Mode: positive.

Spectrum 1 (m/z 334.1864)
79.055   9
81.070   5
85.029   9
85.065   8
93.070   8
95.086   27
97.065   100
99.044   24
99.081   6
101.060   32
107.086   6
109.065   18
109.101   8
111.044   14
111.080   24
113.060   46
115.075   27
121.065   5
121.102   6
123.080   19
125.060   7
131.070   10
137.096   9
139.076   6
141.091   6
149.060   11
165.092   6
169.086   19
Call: Ion C15H28NO7+, likely [M+NH4]+ of C15H24O7; structure open. Confidence 0.93. RT = 3.4 min.
Annotated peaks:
- 79.055 C6H7+
- 81.070 C6H9+
- 85.029 C4H5O2+
- 85.065 C5H9O+
- 93.070 C7H9+
- 95.086 C7H11+
- 97.065 C6H9O+
- 99.044 C5H7O2+
- 99.081 C6H11O+
- 101.060 C5H9O2+
- 107.086 C8H11+
- 109.065 C7H9O+
- 109.101 C8H13+
- 111.044 C6H7O2+
- 111.080 C7H11O+
- 113.060 C6H9O2+
- 115.075 C6H11O2+
- 121.065 C8H9O+
- 121.102 C9H13+
- 125.060 C7H9O2+
- 131.070 C6H11O3+
- 137.096 C9H13O+ (C6H15NO6 lost)
- 139.076 C8H11O2+ (C7H17NO5 lost)
- 141.091 C8H13O2+ (C7H15NO5 lost)
- 149.060 C9H9O2+ (C6H19NO5 lost)
- 165.092 C10H13O2+ (C5H15NO5 lost)
- 169.086 C9H13O3+ (C6H15NO4 lost)

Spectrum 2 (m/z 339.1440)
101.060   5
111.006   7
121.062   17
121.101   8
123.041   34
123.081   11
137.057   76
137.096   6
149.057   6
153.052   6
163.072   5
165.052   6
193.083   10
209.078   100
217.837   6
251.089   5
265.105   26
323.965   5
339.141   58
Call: Ion C15H24NaO7+, likely [M+Na]+ of C15H24O7; structure open. Confidence 0.91. RT = 3.4 min.
Annotated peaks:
- 101.060 C5H9O2+
- 111.006 C3H4NaO3+
- 121.062 C6H10NaO+
- 121.101 C9H13+
- 137.096 C9H13O+
- 149.057 C7H10NaO2+ (C8H14O5 lost)
- 153.052 C6H10NaO3+ (C9H14O4 lost)
- 165.052 C7H10NaO3+ (C8H14O4 lost)
- 193.083 C9H14NaO3+ (C6H10O4 lost)
- 209.078 C9H14NaO4+ (C6H10O3 lost)
- 251.089 C11H16NaO5+ (C4H8O2 lost)
- 265.105 C12H18NaO5+ (C3H6O2 lost)
- 339.141 precursor

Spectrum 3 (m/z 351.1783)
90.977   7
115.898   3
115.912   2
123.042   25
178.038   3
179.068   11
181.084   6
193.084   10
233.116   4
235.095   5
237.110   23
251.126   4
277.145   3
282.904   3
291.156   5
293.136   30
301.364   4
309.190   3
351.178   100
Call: Ion C17H28NaO6+, likely [M+Na]+ of C17H28O6; structure open. Confidence 0.90. RT = 3.2 min.
Candidates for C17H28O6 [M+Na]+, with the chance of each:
- CC(=O)OC1C2OC(C)(C)OC2CCC12OC(C)(C)OC2(C)C: 0.09
- CC(C)C=CC1(O)C(C2COC(C)(C)O2)OC2OC(C)(C)OC21: 0.05
- none of these: 0.86
Annotated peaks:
- 181.084 C8H14NaO3+ (C9H14O3 lost)
- 193.084 C9H14NaO3+ (C8H14O3 lost)
- 235.095 C11H16NaO4+ (C6H12O2 lost)
- 237.110 C11H18NaO4+ (C6H10O2 lost)
- 251.126 C12H20NaO4+ (C5H8O2 lost)
- 277.145 C16H21O4+ (CH7NaO2 lost)
- 291.156 C15H24NaO4+ (C2H4O2 lost)
- 293.136 C14H22NaO5+ (C3H6O lost)
- 351.178 precursor

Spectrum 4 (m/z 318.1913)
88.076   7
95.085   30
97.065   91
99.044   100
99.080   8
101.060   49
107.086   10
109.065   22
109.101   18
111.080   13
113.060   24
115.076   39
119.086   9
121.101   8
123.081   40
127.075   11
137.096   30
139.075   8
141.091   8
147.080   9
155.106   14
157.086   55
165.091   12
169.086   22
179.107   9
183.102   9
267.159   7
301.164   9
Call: The ion is C15H28NO6+. Confidence 0.98. RT = 3.4 min.
Annotated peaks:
- 95.085 C7H11+
- 97.065 C6H9O+
- 99.044 C5H7O2+
- 99.080 C6H11O+
- 101.060 C5H9O2+
- 107.086 C8H11+
- 109.065 C7H9O+
- 109.101 C8H13+
- 111.080 C7H11O+
- 113.060 C6H9O2+
- 115.076 C6H11O2+
- 119.086 C9H11+ (C6H17NO6 lost)
- 121.101 C9H13+ (C6H15NO6 lost)
- 127.075 C7H11O2+ (C8H17NO4 lost)
- 137.096 C9H13O+ (C6H15NO5 lost)
- 139.075 C8H11O2+ (C7H17NO4 lost)
- 141.091 C8H13O2+ (C7H15NO4 lost)
- 147.080 C10H11O+ (C5H17NO5 lost)
- 155.106 C9H15O2+ (C6H13NO4 lost)
- 157.086 C8H13O3+ (C7H15NO3 lost)
- 165.091 C10H13O2+ (C5H15NO4 lost)
- 169.086 C9H13O3+ (C6H15NO3 lost)
- 183.102 C10H15O3+ (C5H13NO3 lost)
- 301.164 C15H25O6+ (NH3 lost)

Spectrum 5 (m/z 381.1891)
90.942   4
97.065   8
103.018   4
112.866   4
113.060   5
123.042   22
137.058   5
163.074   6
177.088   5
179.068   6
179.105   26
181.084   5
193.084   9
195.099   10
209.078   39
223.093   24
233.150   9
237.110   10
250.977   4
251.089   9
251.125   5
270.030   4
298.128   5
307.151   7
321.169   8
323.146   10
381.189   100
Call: Ion C18H30NaO7+, likely [M+Na]+ of C18H30O7; structure open. Confidence 0.93. RT = 3.5 min.
Annotated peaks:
- 97.065 C6H9O+
- 113.060 C6H9O2+
- 163.074 C8H12NaO2+
- 177.088 C9H14NaO2+
- 179.105 C9H16NaO2+
- 181.084 C8H14NaO3+
- 193.084 C9H14NaO3+ (C9H16O4 lost)
- 195.099 C9H16NaO3+ (C9H14O4 lost)
- 209.078 C9H14NaO4+ (C9H16O3 lost)
- 223.093 C10H16NaO4+ (C8H14O3 lost)
- 233.150 C13H22NaO2+ (C5H8O5 lost)
- 237.110 C11H18NaO4+ (C7H12O3 lost)
- 251.089 C11H16NaO5+ (C7H14O2 lost)
- 251.125 C12H20NaO4+ (C6H10O3 lost)
- 307.151 C15H24NaO5+ (C3H6O2 lost)
- 321.169 C16H26NaO5+ (C2H4O2 lost)
- 323.146 C15H24NaO6+ (C3H6O lost)
- 381.189 precursor

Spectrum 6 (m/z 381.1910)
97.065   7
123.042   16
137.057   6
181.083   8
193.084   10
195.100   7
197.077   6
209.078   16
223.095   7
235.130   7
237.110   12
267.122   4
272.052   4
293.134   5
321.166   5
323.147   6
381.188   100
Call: Ion C18H30NaO7+, likely [M+Na]+ of C18H30O7; structure open. Confidence 0.94. RT = 3.7 min.
Annotated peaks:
- 97.065 C6H9O+
- 181.083 C8H14NaO3+
- 193.084 C9H14NaO3+ (C9H16O4 lost)
- 195.100 C9H16NaO3+ (C9H14O4 lost)
- 209.078 C9H14NaO4+ (C9H16O3 lost)
- 223.095 C10H16NaO4+ (C8H14O3 lost)
- 235.130 C12H20NaO3+ (C6H10O4 lost)
- 237.110 C11H18NaO4+ (C7H12O3 lost)
- 293.134 C14H22NaO5+ (C4H8O2 lost)
- 321.166 C16H26NaO5+ (C2H4O2 lost)
- 381.188 precursor

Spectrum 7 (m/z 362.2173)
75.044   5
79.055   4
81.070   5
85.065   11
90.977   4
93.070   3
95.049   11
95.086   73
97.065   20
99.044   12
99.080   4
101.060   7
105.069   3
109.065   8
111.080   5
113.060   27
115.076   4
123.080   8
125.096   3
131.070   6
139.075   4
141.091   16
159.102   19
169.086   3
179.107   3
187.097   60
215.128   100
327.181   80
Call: Ion C17H32NO7+, likely [M+NH4]+ of C17H28O7; structure open. Likely class: Glycerolipids. Confidence 0.98. RT = 3.4 min.
Annotated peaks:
- 75.044 C3H7O2+
- 81.070 C6H9+
- 85.065 C5H9O+
- 95.049 C6H7O+
- 95.086 C7H11+
- 97.065 C6H9O+
- 99.044 C5H7O2+
- 101.060 C5H9O2+
- 109.065 C7H9O+
- 111.080 C7H11O+
- 113.060 C6H9O2+
- 131.070 C6H11O3+
- 139.075 C8H11O2+
- 141.091 C8H13O2+
- 159.102 C8H15O3+
- 187.097 C9H15O4+ (C8H17NO3 lost)
- 215.128 C11H19O4+ (C6H13NO3 lost)
- 327.181 C17H27O6+ (H2O + NH3 lost)

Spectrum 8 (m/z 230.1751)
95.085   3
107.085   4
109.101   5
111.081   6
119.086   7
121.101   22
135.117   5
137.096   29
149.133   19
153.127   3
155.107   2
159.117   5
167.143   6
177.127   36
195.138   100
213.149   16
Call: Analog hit: 2-((1S)-1-Hydroxypentyl)-4-methoxy-2,3-dihydropyran-6-one | CCCCC(O)C1CC(OC)=CC(=O)O1 | [M+NH4]+ | delta -1.9793 | +CH2 -O. So [M+NH4]+ of C12H20O3. The scaffold is a hypothesis. RT = 3.3 min.
Annotated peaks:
- 95.085 C7H11+ (C5H13NO3 lost)
- 107.085 C8H11+ (C4H13NO3 lost)
- 109.101 C8H13+ (C4H11NO3 lost)
- 111.081 C7H11O+ (C5H13NO2 lost)
- 119.086 C9H11+ (C3H13NO3 lost)
- 121.101 C9H13+ (C3H11NO3 lost)
- 135.117 C10H15+ (C2H9NO3 lost)
- 137.096 C9H13O+ (C3H11NO2 lost)
- 149.133 C11H17+ (CH7NO3 lost)
- 153.127 C10H17O+ (C2H7NO2 lost)
- 155.107 C9H15O2+ (C3H9NO lost)
- 167.143 C11H19O+ (CH5NO2 lost)
- 177.127 C12H17O+ (2 H2O + NH3 lost)
- 195.138 C12H19O2+ (H2O + NH3 lost)
- 213.149 C12H21O3+ (NH3 lost)

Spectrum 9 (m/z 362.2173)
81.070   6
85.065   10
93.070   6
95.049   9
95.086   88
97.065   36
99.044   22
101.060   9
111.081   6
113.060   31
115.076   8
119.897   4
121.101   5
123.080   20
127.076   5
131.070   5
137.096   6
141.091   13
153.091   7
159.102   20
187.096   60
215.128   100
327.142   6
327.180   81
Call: Ion C17H32NO7+, likely [M+NH4]+ of C17H28O7; structure open. Likely class: Glycerolipids. Confidence 0.98. RT = 3.3 min.
Annotated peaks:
- 81.070 C6H9+
- 85.065 C5H9O+
- 93.070 C7H9+
- 95.049 C6H7O+
- 95.086 C7H11+
- 97.065 C6H9O+
- 99.044 C5H7O2+
- 101.060 C5H9O2+
- 111.081 C7H11O+
- 113.060 C6H9O2+
- 115.076 C6H11O2+
- 121.101 C9H13+
- 127.076 C7H11O2+
- 131.070 C6H11O3+
- 137.096 C9H13O+
- 141.091 C8H13O2+
- 153.091 C9H13O2+
- 159.102 C8H15O3+
- 187.096 C9H15O4+ (C8H17NO3 lost)
- 215.128 C11H19O4+ (C6H13NO3 lost)
- 327.180 C17H27O6+ (H2O + NH3 lost)

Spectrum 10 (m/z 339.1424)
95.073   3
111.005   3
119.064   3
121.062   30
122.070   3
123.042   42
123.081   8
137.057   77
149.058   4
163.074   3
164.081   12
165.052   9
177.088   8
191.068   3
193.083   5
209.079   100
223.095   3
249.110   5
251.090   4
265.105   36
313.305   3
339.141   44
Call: Ion C15H24NaO7+, likely [M+Na]+ of C15H24O7; structure open. Confidence 0.93. RT = 3.6 min.
Annotated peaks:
- 121.062 C6H10NaO+
- 149.058 C7H10NaO2+ (C8H14O5 lost)
- 165.052 C7H10NaO3+ (C8H14O4 lost)
- 177.088 C9H14NaO2+ (C6H10O5 lost)
- 193.083 C9H14NaO3+ (C6H10O4 lost)
- 209.079 C9H14NaO4+ (C6H10O3 lost)
- 249.110 C12H18NaO4+ (C3H6O3 lost)
- 265.105 C12H18NaO5+ (C3H6O2 lost)
- 339.141 precursor

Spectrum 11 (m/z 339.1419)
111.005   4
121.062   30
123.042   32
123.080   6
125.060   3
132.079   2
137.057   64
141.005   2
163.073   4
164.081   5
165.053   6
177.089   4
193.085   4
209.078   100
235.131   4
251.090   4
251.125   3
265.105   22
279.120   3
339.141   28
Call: Ion C15H24NaO7+, likely [M+Na]+ of C15H24O7; structure open. Confidence 0.93. RT = 3.5 min.
Annotated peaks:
- 111.005 C3H4NaO3+
- 121.062 C6H10NaO+
- 163.073 C8H12NaO2+ (C7H12O5 lost)
- 165.053 C7H10NaO3+ (C8H14O4 lost)
- 209.078 C9H14NaO4+ (C6H10O3 lost)
- 265.105 C12H18NaO5+ (C3H6O2 lost)
- 339.141 precursor

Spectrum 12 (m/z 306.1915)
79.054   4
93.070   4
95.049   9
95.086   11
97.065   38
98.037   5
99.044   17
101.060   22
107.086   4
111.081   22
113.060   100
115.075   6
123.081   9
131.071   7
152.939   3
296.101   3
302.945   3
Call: Ion C14H28NO6+, likely [M+NH4]+ of C14H24O6; structure open. Confidence 0.95. RT = 3.3 min.
Annotated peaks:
- 95.049 C6H7O+
- 95.086 C7H11+
- 97.065 C6H9O+
- 99.044 C5H7O2+
- 101.060 C5H9O2+
- 111.081 C7H11O+ (C7H17NO5 lost)
- 113.060 C6H9O2+ (C8H19NO4 lost)
- 115.075 C6H11O2+ (C8H17NO4 lost)
- 131.071 C6H11O3+ (C8H17NO3 lost)

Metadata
MS platform: Q Exactive
Run type: blank
Dataset: Bacterial inhibitory zone exp 20190118
Repository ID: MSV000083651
